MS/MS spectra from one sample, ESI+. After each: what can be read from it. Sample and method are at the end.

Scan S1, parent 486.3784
strong (>30%): 415.321 [C27H43O3+] 397.310 [C27H41O2+] 81.070 [C6H9+] 95.086 [C7H11+] 159.117 [C12H15+] 107.086 [C8H11+] 253.195 [C19H25+] 133.101 [C10H13+] 433.332 [C27H45O4+] 121.101 [C9H13+] 416.324 93.070 [C7H9+] 159.102 [C8H15O3+] 85.065 [C5H9O+] 145.102 [C11H13+] 119.086 [C9H11+]
medium (5-30%): 67.055 [C5H7+] 379.299 147.117 [C11H15+] 141.091 [C8H13O2+] 135.117 [C10H15+] 161.133 [C12H17+] 109.101 [C8H13+] 180.103 [C10H14NO2+] 99.080 [C6H11O+] 123.081 [C8H11O+] 316.154 143.107 [C8H15O2+] 173.133 [C13H17+] 199.149 [C15H19+] 157.101 [C12H13+] 105.070 [C8H9+] 398.314 131.086 [C10H11+] 185.133 [C14H17+] 171.117 [C13H15+]
Best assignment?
The ion is C27H52NO6+. (p = 0.95). Observed at 237 s.

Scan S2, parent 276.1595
strong (>30%): 84.081 [C5H10N+] 276.160 [C16H22NO3+ precursor]
medium (5-30%): 193.087 [C11H13O3+] 149.060 [C9H9O2+] 166.123 [C10H16NO+] 110.060 [C6H8NO+] 85.084
weak (<5%): 203.107 131.049 67.055 95.086 56.050 147.081 81.070 107.086 121.102 133.065 135.117 93.070
What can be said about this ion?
C16H22NO3+; most likely C16H21NO3 as [M+H]+. No structure assigned. (p = 0.78). Observed at 235 s.
Candidates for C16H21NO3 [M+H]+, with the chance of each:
O=C(CCCCc1ccc(O)c(O)c1)N1C=CCCC1 (in silico): 0.20
not listed: 0.80

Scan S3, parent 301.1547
strong (>30%): 301.155 [C17H21N2O3+ precursor]
medium (5-30%): 180.102 [C10H14NO2+] 273.160 [C16H21N2O2+] 144.081 [C10H10N+]
weak (<5%): 124.076 [C7H10NO+] 243.150 [C15H19N2O+] 259.144 [C15H19N2O2+] 242.141 [C15H18N2O+•] 89.060 257.165 [C16H21N2O+] 202.087 [C12H12NO2+] 274.164 214.147 [C14H18N2+•] 241.134 [C15H17N2O+] 120.081 [C8H10N+] 173.108 [C11H13N2+] 121.101 [C9H13+] 81.070 [C6H9+] 188.165 95.086 [C7H11+] 257.128 [C15H17N2O2+] 247.169 109.102 [C8H13+] 213.139 [C14H17N2+] 213.103 [C13H13N2O+] 123.081 [C8H11O+] 94.065 [C6H8N+] 227.118 [C14H15N2O+] 133.086 57.070 [C4H9+] 158.191 228.126 119.086 [C9H11+] 240.137 67.055 283.175
Best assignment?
The ion is C17H21N2O3+. (p = 0.98). Observed at 233 s.

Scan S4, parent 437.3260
strong (>30%): 383.295 [C26H39O2+] 95.086 [C7H11+] 365.285 [C26H37O+] 213.164 [C16H21+] 401.305 [C26H41O3+] 113.096 [C7H13O+] 81.070 [C6H9+] 145.102 [C11H13+] 109.101 [C8H13+] 119.086 [C9H11+] 121.101 [C9H13+] 231.175 [C16H23O+] 107.086 [C8H11+] 147.117 [C11H15+] 385.237 149.096 [C10H13O+] 105.070 [C8H9+]
medium (5-30%): 85.065 [C5H9O+] 185.133 [C14H17+] 131.086 [C10H11+] 143.086 [C11H11+] 99.081 [C6H11O+] 135.117 [C10H15+] 130.066 159.117 [C12H15+] 161.133 [C12H17+] 133.102 [C10H13+] 366.288 384.298 157.102 [C12H13+] 171.117 [C13H15+] 203.144 [C14H19O+] 175.149 [C13H19+] 241.196 197.133 [C15H17+] 79.055 [C6H7+]
Best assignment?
The ion is C26H45O5+. (p = 1.00). Observed at 236 s.

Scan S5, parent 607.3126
strong (>30%): 166.087 [C9H12NO2+] 180.102 [C10H14NO2+] 303.170 [C17H23N2O3+]
medium (5-30%): 148.076 [C9H10NO+] 291.170 [C16H23N2O3+] 305.150 [C16H21N2O4+] 168.102 [C9H14NO2+] 287.139 [C16H19N2O3+] 124.076 [C7H10NO+] 181.105 167.090 273.160 [C16H21N2O2+] 304.174 293.186 [C16H25N2O3+]
weak (<5%): 150.092 [C9H12NO+] 303.135 245.129 108.081 292.174 301.155 306.153
Which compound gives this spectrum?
The ion is C33H43N4O7+. (p = 0.97). Observed at 234 s.

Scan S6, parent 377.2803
strong (>30%): 377.280 [C22H37N2O3+ precursor] 72.081 [C4H10N+] 359.270 [C22H35N2O2+]
medium (5-30%): 93.070 [C7H9+] 81.070 [C6H9+] 107.086 [C8H11+] 342.243 [C22H32NO2+] 251.179 [C19H23+] 95.086 [C7H11+] 254.085 121.102 [C9H13+] 109.101 [C8H13+] 269.190 [C19H25O+] 67.055 [C5H7+] 105.070 [C8H9+] 360.253 [C22H34NO3+] 79.054 [C6H7+] 149.133 [C11H17+] 194.064 131.086 [C10H11+] 133.065 [C9H9O+] 147.117 [C11H15+] 135.117 [C10H15+] 225.164 253.159 119.086 [C9H11+] 149.096 [C10H13O+] 243.175 [C17H23O+] 361.237 69.070 [C5H9+] 180.102 [C10H14NO2+] 70.065 [C4H8N+] 183.117 [C14H15+] 133.101 [C10H13+] 159.117 [C12H15+] 145.102 [C11H13+]
What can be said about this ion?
Best ion formula, uncertain: C22H37N2O3+. (p = 0.72). Observed at 225 s.

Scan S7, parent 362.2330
strong (>30%): 123.044 [C7H7O2+] 362.233 [C21H32NO4+ precursor] 72.081 [C4H10N+] 163.075 [C10H11O2+] 67.055 [C5H7+] 168.139 [C10H18NO+] 81.070 [C6H9+] 309.206 [C18H29O4+] 346.238 121.101 [C9H13+] 93.070 [C7H9+]
medium (5-30%): 291.196 [C18H27O3+] 95.086 [C7H11+] 74.097 [C4H12N+] 203.107 [C13H15O2+] 57.070 [C4H9+] 177.091 [C11H13O2+] 273.185 [C18H25O2+] 149.060 [C9H9O2+] 69.070 [C5H9+] 147.081 [C10H11O+] 95.049 [C6H7O+] 109.101 [C8H13+] 107.086 [C8H11+] 344.223 [C21H30NO3+] 222.186 [C14H24NO+] 135.117 [C10H15+] 112.076 [C6H10NO+] 175.076 [C11H11O2+] 243.138 [C16H19O2+] 133.101 [C10H13+] 97.101 [C7H13+] 161.060 [C10H9O2+] 344.259 131.086 [C10H11+] 189.112 [C9H17O4+]
Annotation?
The ion is C21H32NO4+. (p = 0.99). Observed at 237 s.

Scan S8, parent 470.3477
strong (>30%): 381.279 [C26H37O2+] 399.290 [C26H39O3+] 180.102 [C10H14NO2+] 417.300 [C26H41O4+] 107.086 [C8H11+] 81.070 [C6H9+] 95.086 [C7H11+] 400.293
medium (5-30%): 159.117 [C12H15+] 119.086 [C9H11+] 382.282 145.101 [C11H13+] 109.101 [C8H13+] 363.269 147.117 [C11H15+] 133.101 [C10H13+] 261.185 105.070 [C8H9+] 121.101 [C9H13+] 93.070 [C7H9+] 187.149 [C14H19+] 135.117 [C10H15+] 247.169 [C16H23O2+] 185.133 [C14H17+] 257.190 [C18H25O+] 355.263 [C24H35O2+] 202.085 345.182 85.065 [C5H9O+] 211.148 [C16H19+] 173.133 [C13H17+] 157.101 [C12H13+] 175.148 [C13H19+] 171.117 [C13H15+] 177.128 [C12H17O+] 161.133 [C12H17+]
What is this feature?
The ion is C26H48NO6+. (p = 0.99). Observed at 239 s.

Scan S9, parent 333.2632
strong (>30%): 91.054 [C7H7+] 279.232 [C18H31O2+] 81.070 [C6H9+] 242.212 95.086 [C7H11+] 109.101 [C8H13+] 58.066
medium (5-30%): 123.117 [C9H15+] 67.055 [C5H7+] 107.086 [C8H11+] 261.221 [C18H29O+] 121.101 [C9H13+] 135.117 [C10H15+] 119.086 [C9H11+] 69.070 [C5H9+] 137.060 [C8H9O2+] 151.112 [C10H15O+] 97.065 [C6H9O+] 131.086 [C10H11+] 93.070 [C7H9+] 133.102 [C10H13+] 55.055 [C4H7+] 280.236 147.117 [C11H15+] 105.070 [C8H9+] 79.054 [C6H7+] 149.096 [C10H13O+] 97.101 [C7H13+] 161.133 [C12H17+] 83.086 [C6H11+] 149.133 [C11H17+] 111.081 [C7H11O+] 315.157 261.185 173.133 [C13H17+] 297.243 [C18H33O3+]
What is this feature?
C18H37O5+; most likely C18H36O5 as [M+H]+. No structure assigned. (p = 0.98). Observed at 230 s.
Candidates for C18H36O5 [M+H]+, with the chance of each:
Isophloionolic acid, O=C(O)CCCCCCCC(O)C(O)CCCCCCCCO: 0.07
O=C(O)CCCCC(O)C(O)CCCCCCCCCCCO (in silico): 0.05
not listed: 0.88

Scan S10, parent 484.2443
strong (>30%): 359.160 [C19H23N2O5+]
medium (5-30%): 180.102 [C10H14NO2+] 331.165 [C18H23N2O4+] 360.164 166.086 [C9H12NO2+] 152.071 [C8H10NO2+] 194.082 [C10H12NO3+] 303.171 [C17H23N2O3+] 271.144 [C16H19N2O2+]
weak (<5%): 332.169 168.102 253.195 81.070 95.086 291.169 109.101 313.155 299.140 107.086 145.102 181.106 159.117 121.101 123.044 110.060 395.295 164.071 124.076 341.150 133.101
Best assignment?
C26H34N3O6+; most likely C26H33N3O6 as [M+H]+. No structure assigned. (p = 0.93). Observed at 224 s.

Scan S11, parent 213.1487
strong (>30%): 81.070 [C6H9+] 67.055 [C5H7+] 93.070 [C7H9+] 149.133 [C11H17+] 107.086 [C8H11+] 95.086 [C7H11+]
medium (5-30%): 133.102 [C10H13+] 135.117 [C10H15+] 83.086 [C6H11+] 159.117 [C12H15+] 79.054 [C6H7+] 69.070 [C5H9+] 121.101 [C9H13+] 195.139 [C12H19O2+] 97.065 [C6H9O+] 91.054 [C7H7+] 117.070 [C9H9+] 131.086 [C10H11+] 111.081 [C7H11O+] 177.128 [C12H17O+] 55.055 [C4H7+] 150.136 71.049 [C4H7O+] 123.117 [C9H15+] 85.065 [C5H9O+] 82.073 109.101 [C8H13+] 83.049 [C5H7O+]
weak (<5%): 94.073 105.070 [C8H9+] 119.086 [C9H11+] 57.034 [C3H5O+] 99.081 [C6H11O+] 88.076 97.101 [C7H13+] 73.040
Best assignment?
The ion is C12H21O3+. (p = 1.00). Observed at 232 s.

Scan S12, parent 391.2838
strong (>30%): 149.024 [C8H5O3+]
medium (5-30%): 355.264 [C24H35O2+] 71.086 [C5H11+] 81.070 [C6H9+] 135.117 [C10H15+] 150.027 167.034 [C8H7O4+] 57.070 [C4H9+] 95.086 [C7H11+] 147.117 [C11H15+] 109.102 [C8H13+] 161.132 [C12H17+] 337.253 [C24H33O+] 145.101 [C11H13+] 133.101 [C10H13+] 356.267 373.199
weak (<5%): 119.086 [C9H11+] 105.070 [C8H9+] 121.102 [C9H13+] 180.102 107.086 [C8H11+] 149.133 93.070 373.275 159.117 131.086 273.185 69.070 213.164 173.133 309.258 227.180 175.148 85.065 157.101
What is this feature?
The ion is C24H39O4+. (p = 1.00). Observed at 230 s.

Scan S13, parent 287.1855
strong (>30%): 81.070 [C6H9+] 159.117 [C12H15+] 149.133 [C11H17+] 195.139 [C12H19O2+] 177.128 [C12H17O+] 67.055 [C5H7+] 135.117 [C10H15+] 93.070 [C7H9+] 95.086 [C7H11+] 57.034 [C3H5O+] 103.039 [C4H7O3+] 133.102 [C10H13+]
medium (5-30%): 269.175 [C15H25O4+] 107.086 [C8H11+] 117.070 [C9H9+] 97.065 [C6H9O+] 72.081 121.101 [C9H13+] 79.054 [C6H7+] 98.060 161.133 [C12H17+] 83.086 [C6H11+] 131.086 [C10H11+] 179.144 [C12H19O+] 99.081 [C6H11O+] 111.081 [C7H11O+] 91.054 [C7H7+] 69.070 [C5H9+] 105.070 [C8H9+] 175.076 160.120 123.044 [C7H7O2+] 150.136 287.184 [C15H27O5+ precursor] 90.977 55.055 [C4H7+]
Best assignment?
The ion is C15H27O5+. (p = 0.97). Observed at 228 s.

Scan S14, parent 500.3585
strong (>30%): 142.027 [C6H6O4+•] 429.300 [C27H41O4+]
medium (5-30%): 173.081 [C8H13O4+] 447.311 [C27H43O5+] 430.304 253.195 [C19H25+] 129.091 [C7H13O2+] 159.117 [C12H15+] 145.102 [C11H13+]
weak (<5%): 81.070 [C6H9+] 95.086 [C7H11+] 107.086 [C8H11+] 213.164 [C16H21+] 127.076 [C7H11O2+] 121.101 [C9H13+] 227.180 448.315 147.117 171.117 133.102 135.117 161.133 93.070 199.148 109.102 241.195 119.086 255.211 111.081 185.133 99.081 105.070 131.086 215.180 173.133 180.102
Annotation?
C27H50NO7+; most likely C27H46O7 as [M+NH4]+. No structure assigned. (p = 0.95). Observed at 239 s.

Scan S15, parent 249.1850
strong (>30%): 249.185 [C16H25O2+ precursor] 121.101 [C9H13+] 93.070 [C7H9+] 107.086 [C8H11+]
medium (5-30%): 135.117 [C10H15+] 81.070 [C6H9+] 79.054 [C6H7+] 67.055 [C5H7+] 95.086 [C7H11+] 133.102 [C10H13+] 231.175 [C16H23O+] 137.096 [C9H13O+] 119.086 [C9H11+] 83.086 [C6H11+] 91.054 [C7H7+] 149.096 [C10H13O+] 153.091 131.086 [C10H11+] 213.164 [C16H21+] 105.070 [C8H9+] 147.117 [C11H15+] 109.101 [C8H13+] 69.070 [C5H9+] 122.105 111.081 [C7H11O+] 203.180 145.101 [C11H13+] 151.112 135.081 123.081
weak (<5%): 149.133 [C11H17+] 55.055 [C4H7+] 139.076 120.081 167.107 94.073
Best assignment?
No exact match. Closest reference: FA 18:3;O ([M+H-H2O]+ 277.2162), shifted by -28.0313 (-C2H4). That gives C16H25O2+. Treat the relationship as a lead only. Observed at 235 s.

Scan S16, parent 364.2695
strong (>30%): 293.211 [C18H29O3+] 275.201 [C18H27O2+] 311.222 [C18H31O4+]
medium (5-30%): 294.215 81.070 [C6H9+] 276.204 95.086 [C7H11+] 109.101 [C8H13+] 121.101 [C9H13+] 153.091 [C9H13O2+] 133.102 [C10H13+] 257.190 93.070 [C7H9+] 107.086 [C8H11+] 147.117 [C11H15+] 145.101 [C11H13+] 167.107 [C10H15O2+] 135.117 [C10H15+] 265.216 [C17H29O2+] 149.096 [C10H13O+] 67.055 [C5H7+] 119.086 [C9H11+] 312.225 131.086 [C10H11+]
weak (<5%): 173.133 [C13H17+] 159.117 [C12H15+] 69.070 [C5H9+] 239.180 83.086 [C6H11+] 105.070 [C8H9+] 135.081 123.117 79.054 173.118 171.117 71.049
Annotation?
C18H38NO6+; most likely C18H34O6 as [M+NH4]+. No structure assigned. Likely class: Fatty Acyls. (p = 0.98). Observed at 227 s.
Candidates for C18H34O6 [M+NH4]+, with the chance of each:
Phloionic acid, O=C(O)CCCCCCCC(O)C(O)CCCCCCCC(=O)O: 0.46
not listed: 0.54

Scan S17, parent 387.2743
strong (>30%): 81.070 [C6H9+] 67.055 [C5H7+] 95.086 [C7H11+] 109.101 [C8H13+] 123.117 [C9H15+] 93.070 [C7H9+] 107.086 [C8H11+] 159.117 [C12H15+] 121.102 [C9H13+] 277.216 [C18H29O2+] 173.118 [C9H17O3+] 133.102 [C10H13+] 135.117 [C10H15+] 69.070 [C5H9+] 119.086 [C9H11+] 155.107 [C9H15O2+] 103.039 [C4H7O3+] 99.080 [C6H11O+]
medium (5-30%): 125.096 [C8H13O+] 177.128 [C12H17O+] 97.065 [C6H9O+] 83.086 [C6H11+] 57.034 [C3H5O+] 189.113 [C9H17O4+] 173.133 [C13H17+] 79.054 [C6H7+] 147.117 [C11H15+] 195.138 [C12H19O2+] 97.101 [C7H13+] 317.212 [C20H29O3+] 149.133 [C11H17+] 137.096 [C9H13O+] 161.132 [C12H17+] 55.055 [C4H7+] 299.200 [C20H27O2+] 149.096 [C10H13O+]
Which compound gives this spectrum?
C21H39O6+; most likely C21H38O6 as [M+H]+. No structure assigned. (p = 0.87). Observed at 228 s.

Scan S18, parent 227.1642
strong (>30%): 209.154 [C13H21O2+]
medium (5-30%): 90.977 123.081 [C8H11O+] 210.158 121.101 [C9H13+] 109.101 [C8H13+] 147.117 [C11H15+] 109.065 [C7H9O+] 163.112 [C11H15O+] 169.086 [C9H13O3+] 165.127 [C11H17O+] 67.055 [C5H7+] 95.086 [C7H11+] 191.107 69.070 [C5H9+] 57.070 [C4H9+] 149.096 [C10H13O+] 163.941 81.070 [C6H9+]
weak (<5%): 119.976 153.091 [C9H13O2+] 85.065 [C5H9O+] 79.055 [C6H7+] 87.044 [C4H7O2+] 91.892 123.117 116.952 113.060 111.044 227.164 [C13H23O3+ precursor] 55.055 71.049 184.099 107.086 125.096 137.108
What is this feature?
The ion is C13H23O3+. (p = 1.00). Observed at 227 s.

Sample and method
Source: Homo sapiens
MS platform: Q Exactive
Study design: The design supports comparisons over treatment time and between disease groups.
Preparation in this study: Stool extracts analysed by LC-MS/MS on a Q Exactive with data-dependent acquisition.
Run details: time: week 2; material: feces; clinical group: ulcerative colitis
Title: Untargeted Metabolomics Samples UCSD
